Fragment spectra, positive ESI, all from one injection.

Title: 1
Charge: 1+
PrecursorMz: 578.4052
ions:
  - [86.097, 6, "C5H12N+"]
  - [91.040, 7, "C3H7O3+"]
  - [114.092, 17, "C6H12NO+"]
  - [126.128, 9, "C8H16N+"]
  - [133.102, 6, "C10H13+"]
  - [147.117, 13, "C11H15+"]
  - [159.116, 8, "C12H15+"]
  - [161.133, 33, "C12H17+"]
  - [255.211, 117, "C19H27+"]
  - [256.215, 24]
  - [273.221, 31, "C19H29O+"]
  - [274.225, 7]
  - [342.203, 7]
  - [390.727, 8]
  - [404.727, 15]
  - [405.226, 8, "C23H33O6+"]
  - [435.276, 35, "C25H39O6+"]
  - [436.277, 9]
  - [560.395, 70, "C33H54NO6+ (H2O lost)"]
  - [561.398, 25]
  - [562.401, 7]
  - [578.405, 1000, "C33H56NO7+ precursor"]
Interpretation: The ion is C33H56NO7+. It comes off at 273 s.

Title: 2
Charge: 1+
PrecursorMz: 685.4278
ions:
  - [86.097, 120, "C5H12N+"]
  - [120.082, 146]
  - [129.104, 140]
  - [169.134, 134, "C9H17N2O+"]
  - [183.150, 859, "C10H19N2O+"]
  - [197.128, 140]
  - [211.144, 1000, "C11H19N2O2+"]
  - [212.145, 113]
  - [217.133, 441, "C13H17N2O+"]
  - [231.170, 283, "C11H23N2O3+"]
  - [245.129, 655, "C14H17N2O2+"]
  - [324.229, 531, "C17H30N3O3+"]
  - [325.228, 106, "C21H29N2O+"]
  - [342.181, 342, "C19H24N3O3+"]
  - [343.183, 106]
  - [441.306, 666, "C22H41N4O5+"]
  - [442.308, 178]
  - [455.265, 240, "C25H35N4O4+"]
  - [456.270, 108]
  - [568.354, 247, "C34H44N6O2+•"]
  - [588.370, 118]
  - [685.425, 392, "C36H57N6O7+ precursor"]
Interpretation: C36H57N6O7+; most likely C36H56N6O7 as [M+H]+. No structure assigned. It comes off at 285 s.
Structure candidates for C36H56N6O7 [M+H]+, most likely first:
CCC(C)C(NC(=O)C(NC(=O)C1CCCN1C(=O)C(Cc1ccccc1)NC(=O)C1CCCN1)C(C)CC)C(=O)NC(C(=O)O)C(C)C, p=0.30
other, p=0.70

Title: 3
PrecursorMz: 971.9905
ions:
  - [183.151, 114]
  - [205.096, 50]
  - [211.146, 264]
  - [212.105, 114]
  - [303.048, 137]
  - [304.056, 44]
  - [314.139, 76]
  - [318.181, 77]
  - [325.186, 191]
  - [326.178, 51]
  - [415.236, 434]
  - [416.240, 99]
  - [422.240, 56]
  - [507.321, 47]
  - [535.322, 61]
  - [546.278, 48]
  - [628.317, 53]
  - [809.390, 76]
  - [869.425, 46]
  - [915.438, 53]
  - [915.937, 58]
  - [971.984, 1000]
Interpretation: Unassigned. It comes off at 266 s.

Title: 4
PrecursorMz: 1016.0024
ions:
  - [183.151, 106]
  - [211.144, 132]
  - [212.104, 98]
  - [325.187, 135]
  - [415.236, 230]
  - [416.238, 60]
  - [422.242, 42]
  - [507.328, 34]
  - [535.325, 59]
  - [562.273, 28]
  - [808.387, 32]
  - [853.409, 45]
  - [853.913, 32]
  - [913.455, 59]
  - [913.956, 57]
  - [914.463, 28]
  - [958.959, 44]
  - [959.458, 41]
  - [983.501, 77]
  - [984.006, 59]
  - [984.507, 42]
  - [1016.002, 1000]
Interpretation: Unknown. It comes off at 251 s.

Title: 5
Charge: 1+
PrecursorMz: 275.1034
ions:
  - [118.065, 71, "C8H8N+"]
  - [129.070, 122, "C10H9+"]
  - [130.066, 102, "C9H8N+"]
  - [156.081, 516, "C11H10N+"]
  - [157.085, 66]
  - [159.092, 177, "C10H11N2+"]
  - [166.064, 35]
  - [167.073, 38]
  - [168.081, 137, "C12H10N+"]
  - [183.091, 43, "C12H11N2+ (C2H4O4 lost)"]
  - [184.076, 1000, "C12H10NO+ (C2H5NO3 lost)"]
  - [185.080, 114]
  - [185.107, 29]
  - [188.071, 32]
  - [194.063, 43]
  - [198.056, 37]
  - [202.087, 422, "C12H12NO2+ (C2H3NO2 lost)"]
  - [203.090, 54]
  - [209.108, 102]
  - [212.070, 53, "C13H10NO2+ (CH5NO2 lost)"]
  - [240.067, 55]
  - [255.113, 55]
Interpretation: C14H15N2O4+ fits the precursor and fragments; [M+H]+ of C14H14N2O4. Structure not assigned. It comes off at 185 s.

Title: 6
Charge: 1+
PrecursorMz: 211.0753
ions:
  - [81.034, 182, "C5H5O+"]
  - [103.054, 60, "C8H7+"]
  - [105.043, 100]
  - [115.053, 325, "C9H7+ (C5H4O2 lost)"]
  - [128.061, 236]
  - [129.071, 346, "C10H9+ (C4H2O2 lost)"]
  - [131.046, 89]
  - [141.071, 184]
  - [145.063, 85]
  - [152.064, 168]
  - [153.069, 590]
  - [154.077, 467, "C12H10+•"]
  - [155.061, 250]
  - [155.086, 488, "C12H11+ (C2O2 lost)"]
  - [156.086, 67]
  - [165.070, 418, "C13H9+ (CH2O2 lost)"]
  - [166.074, 87]
  - [168.057, 93]
  - [181.068, 106]
  - [183.081, 1000, "C13H11O+ (CO lost)"]
  - [184.083, 130]
Interpretation: The ion is C14H11O2+. Another ion of the same compound would help confirm this. It comes off at 283 s.

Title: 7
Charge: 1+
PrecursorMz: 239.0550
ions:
  - [91.055, 130, "C7H7+"]
  - [95.051, 56]
  - [107.050, 48, "C7H7O+"]
  - [113.024, 89, "C5H5O3+"]
  - [118.064, 54]
  - [119.049, 358, "C8H7O+"]
  - [120.078, 94]
  - [121.029, 145, "C7H5O2+"]
  - [123.044, 76, "C7H7O2+"]
  - [141.019, 418, "C6H5O4+ (C5H6O2 lost)"]
  - [146.060, 160]
  - [147.044, 1000, "C9H7O2+ (C2H4O4 lost)"]
  - [148.053, 71]
  - [148.074, 259]
  - [165.054, 71, "C9H9O3+ (C2H2O3 lost)"]
  - [175.038, 271]
  - [192.064, 207]
  - [193.049, 116, "C10H9O4+ (CH2O2 lost)"]
  - [194.081, 62]
  - [203.033, 113, "C11H7O4+ (2 H2O lost)"]
  - [221.045, 752, "C11H9O5+ (H2O lost)"]
  - [222.044, 59]
Interpretation: C11H11O6+; most likely C11H10O6 as [M+H]+. No structure assigned. It comes off at 171 s.

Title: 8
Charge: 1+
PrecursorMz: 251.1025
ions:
  - [84.082, 119, "C5H10N+"]
  - [91.056, 105]
  - [118.063, 100]
  - [129.102, 143]
  - [130.066, 114]
  - [132.067, 171]
  - [132.079, 153]
  - [145.074, 127]
  - [159.056, 586, "C9H7N2O+ (C3H8O3 lost)"]
  - [160.062, 375]
  - [161.072, 443, "C9H9N2O+ (C3H6O3 lost)"]
  - [173.071, 1000, "C10H9N2O+ (C2H6O3 lost)"]
  - [185.071, 260, "C11H9N2O+ (CH6O3 lost)"]
  - [187.086, 579, "C11H11N2O+ (CH2O2 + H2O lost)"]
  - [188.088, 114]
  - [189.065, 197]
  - [197.069, 174, "C9H11NO4+•"]
  - [215.082, 574, "C12H11N2O2+ (2 H2O lost)"]
  - [225.103, 178]
  - [233.092, 189, "C12H13N2O3+ (H2O lost)"]
  - [238.073, 399]
  - [251.103, 114, "C12H15N2O4+ precursor"]
Interpretation: C12H15N2O4+; most likely C12H14N2O4 as [M+H]+. No structure assigned. It comes off at 177 s.
Structure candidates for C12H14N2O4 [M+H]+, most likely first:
2-(furan-2-yl)-5-(2S,3S,4-trihydroxybutyl)pyrazine, OCC(O)C(O)Cc1cnc(-c2ccco2)cn1, p=0.18
2-(furan-2-yl)-6-(2S,3S,4-trihydroxybutyl)pyrazine, OCC(O)C(O)Cc1cncc(-c2ccco2)n1, p=0.12
OCC(O)C(O)C(O)c1cnc2ccccc2n1, p=0.05
other, p=0.65

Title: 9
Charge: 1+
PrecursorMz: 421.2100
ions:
  - [70.067, 445]
  - [84.082, 108]
  - [86.098, 117]
  - [120.081, 361, "C8H10N+"]
  - [141.102, 1000, "C7H13N2O+"]
  - [150.058, 98]
  - [157.097, 529, "C7H13N2O2+"]
  - [166.087, 425, "C9H12NO2+"]
  - [169.098, 543]
  - [185.092, 562, "C8H13N2O3+"]
  - [203.104, 98]
  - [207.114, 224]
  - [235.106, 125]
  - [253.117, 551, "C12H17N2O4+"]
  - [254.122, 133]
  - [256.128, 147, "C11H18N3O4+"]
  - [264.123, 251, "C14H18NO4+"]
  - [341.148, 141]
  - [350.173, 925]
  - [351.172, 159]
  - [389.173, 188]
  - [421.209, 108, "C20H29N4O6+ precursor"]
Interpretation: C20H29N4O6+; most likely C20H28N4O6 as [M+H]+. No structure assigned. It comes off at 186 s.
Structure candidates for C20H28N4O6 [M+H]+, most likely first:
CC(N)C(=O)N1CCCC1C(=O)NC(CO)C(=O)NC(Cc1ccccc1)C(=O)O (in silico), p=0.22
other, p=0.78

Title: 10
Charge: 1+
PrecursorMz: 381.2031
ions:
  - [84.082, 26]
  - [103.054, 62, "C8H7+"]
  - [110.072, 138]
  - [120.081, 29]
  - [129.102, 54, "C6H13N2O+"]
  - [131.049, 1000, "C9H7O+"]
  - [132.053, 103]
  - [150.092, 91, "C9H12NO+"]
  - [166.060, 23]
  - [167.118, 27]
  - [200.074, 24]
  - [200.106, 57]
  - [202.123, 197, "C13H16NO+"]
  - [204.126, 44]
  - [219.149, 35]
  - [223.156, 23]
  - [248.153, 27]
  - [251.150, 26]
  - [263.139, 56, "C14H19N2O3+"]
  - [297.161, 313, "C18H21N2O2+ (CH8O4 lost)"]
  - [298.163, 39]
  - [327.172, 40, "C19H23N2O3+ (3 H2O lost)"]
Interpretation: C19H29N2O6+; most likely C19H28N2O6 as [M+H]+. No structure assigned. It comes off at 192 s.
Structure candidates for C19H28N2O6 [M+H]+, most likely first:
O=C(C=Cc1ccccc1)NCCCCNCC(=O)C(O)C(O)C(O)CO (in silico), p=0.19
other, p=0.81

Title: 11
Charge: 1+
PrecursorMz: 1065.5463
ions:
  - [85.029, 71, "C4H5O2+"]
  - [115.075, 97, "C6H11O2+"]
  - [127.039, 164, "C6H7O3+"]
  - [145.049, 609, "C6H9O4+"]
  - [163.061, 650, "C6H11O5+"]
  - [167.107, 123, "C10H15O2+"]
  - [255.211, 693, "C19H27+"]
  - [256.213, 122]
  - [273.221, 1000, "C19H29O+"]
  - [274.224, 213]
  - [325.113, 257, "C12H21O10+"]
  - [399.325, 208, "C27H43O2+"]
  - [417.337, 617, "C27H45O3+"]
  - [418.341, 200]
  - [435.274, 254, "C25H39O6+"]
  - [436.279, 71]
  - [579.389, 228]
  - [580.395, 74]
  - [903.497, 280, "C45H75O18+"]
  - [904.498, 146]
  - [1034.554, 71]
  - [1065.547, 675, "C51H85O23+ precursor"]
Interpretation: The ion is C51H85O23+. It comes off at 272 s.

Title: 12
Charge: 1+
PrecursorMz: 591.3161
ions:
  - [70.067, 217]
  - [86.099, 94]
  - [115.087, 177, "C5H11N2O+"]
  - [120.081, 83, "C8H10N+"]
  - [129.104, 186]
  - [136.077, 98]
  - [157.133, 171, "C8H17N2O+"]
  - [182.082, 121, "C9H12NO3+"]
  - [198.124, 249, "C9H16N3O2+"]
  - [226.120, 940, "C12H18O4+•"]
  - [227.123, 164]
  - [245.115, 189, "C11H13N6O+"]
  - [279.140, 78]
  - [292.133, 248, "C19H18NO2+"]
  - [293.112, 164]
  - [310.143, 167, "C19H20NO3+"]
  - [311.148, 82]
  - [390.167, 356, "C19H24N3O6+"]
  - [391.174, 88, "C17H23N6O5+"]
  - [407.195, 1000, "C21H29NO7+•"]
  - [408.199, 298]
  - [409.189, 90]
Interpretation: C28H43N6O8+; most likely C28H42N6O8 as [M+H]+. No structure assigned. It comes off at 207 s.
Structure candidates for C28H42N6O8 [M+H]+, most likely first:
CCC(C)C(NC(=O)C(C)N)C(=O)N1CCCC1C(=O)NC(CCC(N)=O)C(=O)NC(Cc1ccc(O)cc1)C(=O)O (in silico), p=0.08
CC(C)CC(NC(=O)C(C)N)C(=O)N1CCCC1C(=O)NC(CCC(N)=O)C(=O)NC(Cc1ccc(O)cc1)C(=O)O (in silico), p=0.06
other, p=0.86

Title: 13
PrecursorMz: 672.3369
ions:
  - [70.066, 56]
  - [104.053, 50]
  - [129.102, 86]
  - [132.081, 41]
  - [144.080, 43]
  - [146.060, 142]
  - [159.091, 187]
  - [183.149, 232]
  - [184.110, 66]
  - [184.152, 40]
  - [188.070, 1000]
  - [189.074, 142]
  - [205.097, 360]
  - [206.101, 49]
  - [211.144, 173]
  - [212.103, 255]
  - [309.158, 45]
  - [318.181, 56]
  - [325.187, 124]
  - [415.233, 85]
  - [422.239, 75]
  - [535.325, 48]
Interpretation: No confident match or formula. It comes off at 265 s.

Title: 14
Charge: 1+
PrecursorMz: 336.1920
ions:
  - [86.097, 316, "C5H12N+"]
  - [110.068, 51]
  - [112.088, 54]
  - [115.088, 54]
  - [120.080, 1000, "C8H10N+"]
  - [121.085, 107]
  - [136.077, 103, "C8H10NO+"]
  - [144.082, 90, "C10H10N+"]
  - [156.077, 57, "C6H10N3O2+"]
  - [174.075, 137, "C7H12NO4+"]
  - [176.108, 114, "C11H14NO+"]
  - [205.051, 53, "C11H9O4+"]
  - [223.108, 123, "C11H15N2O3+"]
  - [233.165, 64, "C14H21N2O+"]
Interpretation: C17H26N3O4+; most likely C17H25N3O4 as [M+H]+. No structure assigned. It comes off at 172 s.

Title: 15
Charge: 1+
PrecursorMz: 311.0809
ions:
  - [92.050, 177, "C6H6N+"]
  - [108.045, 332, "C6H6NO+"]
  - [109.048, 26]
  - [110.060, 29]
  - [120.056, 21]
  - [125.057, 29]
  - [127.050, 36]
  - [141.053, 35]
  - [154.061, 123, "C6H8N3O2+"]
  - [155.068, 82]
  - [156.012, 420, "C6H6NO2S+"]
  - [156.077, 1000, "C6H10N3O2+"]
  - [157.013, 23]
  - [157.080, 69]
  - [173.059, 81]
  - [218.023, 88, "C6H8N3O4S+ (C6H7N lost)"]
  - [230.080, 55]
  - [245.103, 125, "C12H13N4O2+ (H2O2S lost)"]
  - [311.082, 193, "C12H15N4O4S+ precursor"]
Interpretation: The ion is C12H15N4O4S+. It comes off at 262 s.

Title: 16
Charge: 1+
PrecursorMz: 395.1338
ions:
  - [91.054, 53, "C7H7+"]
  - [119.049, 101, "C8H7O+"]
  - [121.064, 26]
  - [137.060, 1000, "C8H9O2+"]
  - [138.063, 96]
  - [167.034, 54, "C8H7O4+"]
  - [181.049, 55, "C9H9O4+"]
  - [185.046, 20]
  - [199.060, 119, "C9H11O5+"]
  - [241.071, 68, "C11H13O6+"]
Interpretation: C19H23O9+; most likely C19H22O9 as [M+H]+. No structure assigned. It comes off at 286 s.

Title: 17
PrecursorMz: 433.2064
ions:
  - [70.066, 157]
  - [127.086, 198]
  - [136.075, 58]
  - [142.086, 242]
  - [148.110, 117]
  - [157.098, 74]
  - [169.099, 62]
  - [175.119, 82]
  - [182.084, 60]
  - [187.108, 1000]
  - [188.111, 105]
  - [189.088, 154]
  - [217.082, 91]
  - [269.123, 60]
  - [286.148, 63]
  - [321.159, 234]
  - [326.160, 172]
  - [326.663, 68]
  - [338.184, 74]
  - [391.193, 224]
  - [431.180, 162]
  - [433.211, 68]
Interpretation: Unknown. It comes off at 173 s.

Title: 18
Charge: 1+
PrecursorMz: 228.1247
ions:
  - [98.061, 58]
  - [112.076, 31]
  - [113.048, 403]
  - [114.056, 208, "C5H8NO2+"]
  - [126.055, 461, "C6H8NO2+"]
  - [127.060, 21]
  - [136.077, 42]
  - [139.064, 52]
  - [140.071, 472, "C7H10NO2+ (C4H8O2 lost)"]
  - [141.075, 29]
  - [180.066, 39]
  - [182.119, 1000, "C10H16NO2+ (CH2O2 lost)"]
  - [183.121, 67]
  - [228.124, 208, "C11H18NO4+ precursor"]
Interpretation: C11H18NO4+; most likely C11H17NO4 as [M+H]+. No structure assigned. It comes off at 213 s.
Structure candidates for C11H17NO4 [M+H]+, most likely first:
2-(2,6-dioxopiperidin-1-yl)-4-methylpentanoic acid, CC(C)CC(C(=O)O)N1C(=O)CCCC1=O, p=0.14
2-(2,6-dioxopiperidin-1-yl)-3-methylpentanoic acid, CCC(C)C(C(=O)O)N1C(=O)CCCC1=O, p=0.14
2-(2,6-dioxopiperidin-1-yl)hexanoic acid, CCCCC(C(=O)O)N1C(=O)CCCC1=O, p=0.08
other, p=0.64

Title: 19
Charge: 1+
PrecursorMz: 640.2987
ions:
  - [86.097, 141, "C5H12N+"]
  - [102.056, 75, "C4H8NO2+"]
  - [183.115, 67, "C7H20O3P+"]
  - [185.166, 544, "C10H21N2O+"]
  - [186.169, 54]
  - [201.125, 322]
  - [213.161, 380]
  - [229.120, 162, "C8H22O5P+"]
  - [266.151, 261, "C11H25NO4P+"]
  - [299.103, 61, "C16H15N2O4+"]
  - [312.157, 1000, "C12H27NO6P+"]
  - [313.160, 171]
  - [330.168, 400, "C12H29NO7P+"]
  - [331.170, 86]
  - [342.205, 88]
  - [411.227, 122]
  - [428.146, 237]
  - [429.236, 155]
  - [527.215, 73, "C24H36N2O9P+"]
  - [542.321, 200, "C25H44N5O8+ (H3PO4 lost)"]
  - [543.322, 65]
  - [640.297, 197, "C25H47N5O12P+ precursor"]
Interpretation: C25H47N5O12P+; most likely C25H46N5O12P as [M+H]+. No structure assigned. Likely class: Carboxylic acids and derivatives. It comes off at 211 s.

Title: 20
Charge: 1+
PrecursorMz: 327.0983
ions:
  - [147.045, 30]
  - [155.058, 30]
  - [183.056, 41]
  - [197.071, 29]
  - [198.080, 33]
  - [211.052, 29]
  - [221.074, 31]
  - [222.074, 33]
  - [223.087, 28]
  - [225.099, 52]
  - [239.081, 26]
  - [250.072, 78, "C12H12NO5+ (C5H3N lost)"]
  - [251.081, 35]
  - [253.096, 60]
  - [263.080, 140, "C13H13NO5+•"]
  - [278.071, 43]
  - [281.049, 44]
  - [281.092, 1000, "C16H13N2O3+ (CH2O2 lost)"]
  - [282.098, 106]
  - [291.078, 27]
  - [309.087, 920, "C17H13N2O4+ (H2O lost)"]
  - [310.088, 125]
Interpretation: C17H15N2O5+; most likely C17H14N2O5 as [M+H]+. No structure assigned. It comes off at 284 s.

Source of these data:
Source given for the study: food metagenome
MS platform: maXis
Study design: Global FoodOmics survey of thousands of food and beverage samples, ethanol-extracted and profiled by untargeted LC-MS/MS. It includes a cider fermentation time series of apple juice and skin sampled over fermentation days across orchards and apple varieties.
Extract: ethanol-water
Method: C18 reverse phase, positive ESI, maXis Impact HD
Material: food
Study: GFOP - Food - Plate1-26;28
MassIVE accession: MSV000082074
